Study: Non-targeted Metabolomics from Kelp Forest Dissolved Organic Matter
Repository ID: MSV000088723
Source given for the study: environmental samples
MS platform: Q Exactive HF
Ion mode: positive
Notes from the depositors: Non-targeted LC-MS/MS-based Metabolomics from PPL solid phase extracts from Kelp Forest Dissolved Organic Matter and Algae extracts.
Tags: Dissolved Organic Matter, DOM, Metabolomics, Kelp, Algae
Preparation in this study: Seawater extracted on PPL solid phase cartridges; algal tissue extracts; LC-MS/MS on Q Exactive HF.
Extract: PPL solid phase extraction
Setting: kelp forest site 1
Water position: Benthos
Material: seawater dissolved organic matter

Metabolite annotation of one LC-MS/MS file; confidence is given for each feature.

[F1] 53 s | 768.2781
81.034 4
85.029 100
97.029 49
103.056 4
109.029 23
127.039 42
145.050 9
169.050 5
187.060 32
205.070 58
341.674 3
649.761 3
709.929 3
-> Ion C28H50NO23+, likely [M+NH4]+ of C28H46O23; structure open. Class: Organooxygen compounds.
Fragment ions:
85.029: C4H5O2+
97.029: C5H5O2+
109.029: C6H5O2+
127.039: C6H7O3+
145.050: C6H9O4+
169.050: C8H9O4+
187.060: C8H11O5+
205.070: C8H13O6+

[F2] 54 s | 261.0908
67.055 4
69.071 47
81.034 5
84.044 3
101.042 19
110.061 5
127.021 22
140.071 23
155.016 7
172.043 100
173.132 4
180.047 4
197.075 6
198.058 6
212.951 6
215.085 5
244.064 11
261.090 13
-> Ion C10H17N2O4S+, likely [M+H]+ of C10H16N2O4S; structure open. Class: Carboxylic acids and derivatives.
Fragment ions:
67.055: C5H7+
69.071: C5H9+
81.034: C5H5O+
101.042: C5H9S+
110.061: C6H8NO+
127.021: C6H7OS+
140.071: C7H10NO2+
155.016: C7H7O2S+
172.043: C7H10NO2S+ (C3H7NO2 lost)
197.075: C9H13N2OS+ (CH2O2 + H2O lost)
198.058: C9H12NO2S+ (CH5NO2 lost)
215.085: C9H15N2O2S+ (CH2O2 lost)
244.064: C10H14NO4S+ (NH3 lost)
261.090: C10H17N2O4S+ (precursor)

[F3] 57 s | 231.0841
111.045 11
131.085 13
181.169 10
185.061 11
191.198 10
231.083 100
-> No annotation.

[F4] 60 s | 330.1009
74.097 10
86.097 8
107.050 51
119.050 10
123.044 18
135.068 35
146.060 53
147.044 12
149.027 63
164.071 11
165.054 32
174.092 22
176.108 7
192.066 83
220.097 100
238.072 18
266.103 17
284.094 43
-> Ion C14H20NO6S+, likely [M+H]+ of C14H19NO6S; structure open. Class: Carboxylic acids and derivatives.
Fragment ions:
74.097: C4H12N+
86.097: C5H12N+
107.050: C7H7O+
119.050: C8H7O+
123.044: C7H7O2+
135.068: C8H9NO+•
146.060: C9H8NO+
147.044: C9H7O2+
149.027: C5H9O3S+
164.071: C9H10NO2+
165.054: C9H9O3+
174.092: C11H12NO+
176.108: C11H14NO+
192.066: C10H10NO3+
220.097: C12H14NO3+
238.072: C11H12NO5+ (C3H8OS lost)
266.103: C13H16NO5+ (CH4OS lost)
Ranked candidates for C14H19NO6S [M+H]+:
C[S+]([O-])CCC(NC(Cc1ccc(O)cc1)C(=O)O)C(=O)O (in silico) (22%)
other (78%)

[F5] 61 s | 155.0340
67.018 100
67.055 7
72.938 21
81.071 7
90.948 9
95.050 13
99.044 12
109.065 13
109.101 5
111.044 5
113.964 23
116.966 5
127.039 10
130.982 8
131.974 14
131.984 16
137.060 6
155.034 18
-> Composition C7H7O4+; not identified further.
Fragment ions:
67.018: C4H3O+ (C3H4O3 lost)
67.055: C5H7+ (C2O4 lost)
99.044: C5H7O2+ (C2O2 lost)
111.044: C6H7O2+ (CO2 lost)
127.039: C6H7O3+ (CO lost)
155.034: C7H7O4+ (precursor)

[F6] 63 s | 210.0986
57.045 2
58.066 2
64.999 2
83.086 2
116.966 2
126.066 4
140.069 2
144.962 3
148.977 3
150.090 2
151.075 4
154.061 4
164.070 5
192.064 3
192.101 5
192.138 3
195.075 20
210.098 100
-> Ion C8H12N5O2+, likely [M+H]+ of C8H11N5O2; structure open.
Fragment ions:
57.045: C2H5N2+
58.066: C3H8N+
126.066: C5H8N3O+ (C3H4N2O lost)
151.075: C7H9N3O+•
154.061: C6H8N3O2+ (C2H4N2 lost)
164.070: C7H8N4O+•
192.064: C8H8N4O2+•
195.075: C7H9N5O2+•
210.098: C8H12N5O2+ (precursor)
Ranked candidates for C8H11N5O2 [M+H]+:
8-hydroxy-6-imino-1,3,9-trimethylpurin-2-one, Cn1c(=N)c2nc(O)n(C)c2n(C)c1=O (8%)
2-amino-6-methoxy-7,9-dimethylpurin-8-one, COc1nc(N)nc2c1n(C)c(=O)n2C (6%)
8-Aminocaffeine, Cn1c(=O)c2c(nc(N)n2C)n(C)c1=O (4%)
Cn1c(=O)c2c(nc(O)n2C)n(C)c1=N (in silico) (3%)
other (79%)

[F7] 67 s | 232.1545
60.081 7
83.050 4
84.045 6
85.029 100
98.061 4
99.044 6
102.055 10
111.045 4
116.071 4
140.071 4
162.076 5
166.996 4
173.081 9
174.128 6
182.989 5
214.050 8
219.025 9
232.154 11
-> Fragments are those of a acylcarnitine. Mass fits CAR 4:0, C11H21NO4, as [M+H]+. Branching and the place of the chain on the backbone are not determined.
Fragment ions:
60.081: C3H10N+
84.045: C4H6NO+
85.029: C4H5O2+
98.061: C5H8NO+
99.044: C5H7O2+
102.055: C4H8NO2+
111.045: C6H7O2+
162.076: C6H12NO4+ (C5H10 lost)
173.081: C8H13O4+ (C3H9N lost)
232.154: C11H22NO4+ (precursor)

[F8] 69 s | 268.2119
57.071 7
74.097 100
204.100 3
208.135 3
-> Unassigned.

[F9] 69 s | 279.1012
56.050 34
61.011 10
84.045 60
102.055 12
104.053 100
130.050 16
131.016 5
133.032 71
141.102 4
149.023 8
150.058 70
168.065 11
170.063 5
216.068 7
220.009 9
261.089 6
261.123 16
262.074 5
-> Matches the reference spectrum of gamma-Glutamylmethionine. Formula C10H18N2O5S, ion [M+H]+, structure CSCCC(NC(=O)CCC(N)C(=O)O)C(=O)O. Belongs to Organic acids and derivatives / Carboxylic acids and derivatives.
Fragment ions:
56.050: C3H6N+
61.011: C2H5S+
84.045: C4H6NO+
102.055: C4H8NO2+ (*CCC(N)C(=O)O)
104.053: C4H10NS+
130.050: C5H8NO3+ (*C(=O)CCC(N)C(=O)O)
131.016: C5H7O2S+
133.032: C5H9O2S+ (*C(CCSC)C(=O)O)
150.058: C5H12NO2S+ (*NC(CCSC)C(=O)O)
168.065: C8H10NO3+

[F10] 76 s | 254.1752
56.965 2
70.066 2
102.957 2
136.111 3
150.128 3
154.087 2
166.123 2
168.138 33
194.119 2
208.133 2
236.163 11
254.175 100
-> Composition C14H24NO3+; not identified further.
Fragment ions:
70.066: C4H8N+
150.128: C10H16N+
154.087: C8H12NO2+
166.123: C10H16NO+ (C4H8O2 lost)
168.138: C10H18NO+ (C4H6O2 lost)
194.119: C11H16NO2+ (C3H8O lost)
208.133: C12H18NO2+ (C2H6O lost)
254.175: C14H24NO3+ (precursor)

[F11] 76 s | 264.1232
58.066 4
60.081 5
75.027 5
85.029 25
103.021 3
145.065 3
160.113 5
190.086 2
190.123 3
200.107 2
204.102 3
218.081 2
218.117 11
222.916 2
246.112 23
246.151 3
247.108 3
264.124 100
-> Composition C14H18NO4+; not identified further.
Fragment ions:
58.066: C3H8N+
60.081: C3H10N+
85.029: C4H5O2+
145.065: C10H9O+
160.113: C11H14N+
190.123: C12H16NO+ (C2H2O3 lost)
200.107: C13H14NO+ (CH2O2 + H2O lost)
204.102: C12H14NO2+ (C2H4O2 lost)
218.081: C12H12NO3+ (C2H6O lost)
218.117: C13H16NO2+ (CH2O2 lost)
246.112: C14H16NO3+ (H2O lost)
264.124: C14H18NO4+ (precursor)

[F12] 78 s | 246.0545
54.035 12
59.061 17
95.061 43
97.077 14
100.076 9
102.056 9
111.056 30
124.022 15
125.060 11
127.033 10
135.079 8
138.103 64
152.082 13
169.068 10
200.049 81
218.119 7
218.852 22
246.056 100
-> Formula C8H11N3O4S ([M+H]+), rings plus double bonds: 5. No structure assigned.
Fragment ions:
54.035: C3H4N+
59.061: C2H7N2+
95.061: C5H7N2+
97.077: C5H9N2+
100.076: C5H10NO+
111.056: C5H7N2O+
124.022: C6H6NS+
125.060: C7H9O2+
127.033: C5H7N2S+
138.103: C7H12N3+
152.082: C7H10N3O+ (CH2O3S lost)
200.049: C7H10N3O2S+ (CH2O2 lost)
246.056: C8H12N3O4S+ (precursor)
